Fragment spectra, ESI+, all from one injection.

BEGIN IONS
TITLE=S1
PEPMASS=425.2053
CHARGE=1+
96.9223 3
112.8954 2
117.0691 3 C9H9+
118.0642 3 C8H8N+
131.0723 2
144.0808 3 C10H10N+
162.0919 1 C10H12NO+
164.0726 2
190.0854 21 C11H12NO2+
235.1050 2
260.9277 10
284.9742 2
343.0173 5
350.0595 2
351.1694 72 C21H23N2O3+ loss of C3H6O2
390.2755 2
425.2041 100 C24H29N2O5+ (precursor)
END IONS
[M+H]+ of C24H28N2O5. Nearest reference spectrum benazepril, C(C)OC(=O)C(CCc1ccccc1)NC1CCc2ccccc2N(CC(=O)O)C1=O; the fit is partial, so an isomer is as likely. Belongs to Carboxylic acids and derivatives. tR 0.4 min.

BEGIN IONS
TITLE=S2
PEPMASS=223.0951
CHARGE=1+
65.0397 3
71.0511 3
121.0290 5 C7H5O2+
121.0650 3
135.0438 4 C8H7O2+ loss of C4H8O2
135.0828 2
139.0391 10 C7H7O3+ loss of C5H8O
149.0240 10 C8H5O3+ loss of C4H10O
152.0456 6
153.0545 7 C8H9O3+ loss of C4H6O
163.0769 11
177.0521 4
177.0894 4
181.0852 100 C10H13O3+ loss of C2H2O
190.9985 2
205.1657 2
207.0318 2
223.0938 15
END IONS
The ion is C12H15O4+. Likely class: Fatty Acyls. (p = 1.00). tR 0.5 min.
Ranked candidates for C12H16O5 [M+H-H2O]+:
- CMPF, CCCc1oc(CCC(=O)O)c(C(=O)O)c1C, p=0.30
- something else, p=0.70

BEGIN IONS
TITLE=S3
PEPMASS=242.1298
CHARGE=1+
115.0547 17 C9H7+
116.0626 14
132.0807 3 C9H10N+
133.0892 3
151.0309 11
168.0576 100 C9H11ClN+ loss of C4H10O
186.0677 19 C9H13ClNO+ from *NC(C)C(O)c1cccc(Cl)c1
242.1314 40 C13H21ClNO+ (precursor)
END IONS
C13H20ClNO, seen as [M+H]+. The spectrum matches threo-Dihydrobupropion, CC(NC(C)(C)C)C(O)c1cccc(Cl)c1 (MSI level 2). Class: Benzenoids / Benzene and substituted derivatives. tR 0.5 min.

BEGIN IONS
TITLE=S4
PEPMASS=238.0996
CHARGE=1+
55.0576 1
71.0747 1
77.0397 1 C6H5+
98.0978 1 C6H12N+
103.0548 4 C8H7+
115.0534 2 C9H7+
116.9680 2
117.0560 2
125.0140 1
130.0656 11 C9H8N+
131.0734 13
132.0806 4 C9H10N+
139.0309 17 C8H8Cl+ loss of C5H9NO
150.0232 2
151.0176 1
152.0254 1 C8H7ClN+ loss of C5H10O
156.1382 4
166.0415 14 C9H9ClN+ loss of C4H8O
167.0257 1 C9H8ClO+ loss of C4H9N
167.0490 14
168.0570 1 C9H11ClN+ loss of C4H6O
180.0807 1
182.0372 1 C9H9ClNO+ loss of C4H8
184.0528 3 C9H11ClNO+ loss of C4H6
185.1201 2
196.0371 1
220.0866 2
238.0984 100 C13H17ClNO+ (precursor)
END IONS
The ion is C13H17ClNO+. (p = 1.00). tR 0.5 min.

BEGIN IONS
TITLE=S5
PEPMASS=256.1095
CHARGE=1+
103.0549 4 C8H7+
130.0659 11 C9H8N+
131.0736 19
132.0819 5 C9H10N+
139.0314 20 C8H8Cl+
163.0769 2
166.0423 17 C9H9ClN+ loss of C4H10O2
167.0274 3
167.0502 19
184.0541 6
220.0895 2 C13H15ClN+ loss of 2 H2O
238.1006 100 C13H17ClNO+ loss of H2O
256.1121 16 C13H19ClNO2+ (precursor)
END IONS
[M+H]+ of Radafaxine (C13H18ClNO2); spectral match. CC1NC(C)(C)COC1(O)c1cccc(Cl)c1 Alternative with the same formula: hydroxybupropion (CC(NC(C)(C)CO)C(=O)c1cccc(Cl)c1). (Organoheterocyclic compounds > Oxazinanes). tR 0.5 min.

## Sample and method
Organism or sample type: Homo sapiens
Clinical group: bipolar disorder (type I)
Method: positive mode QTOF
Material: fasted plasma
Title: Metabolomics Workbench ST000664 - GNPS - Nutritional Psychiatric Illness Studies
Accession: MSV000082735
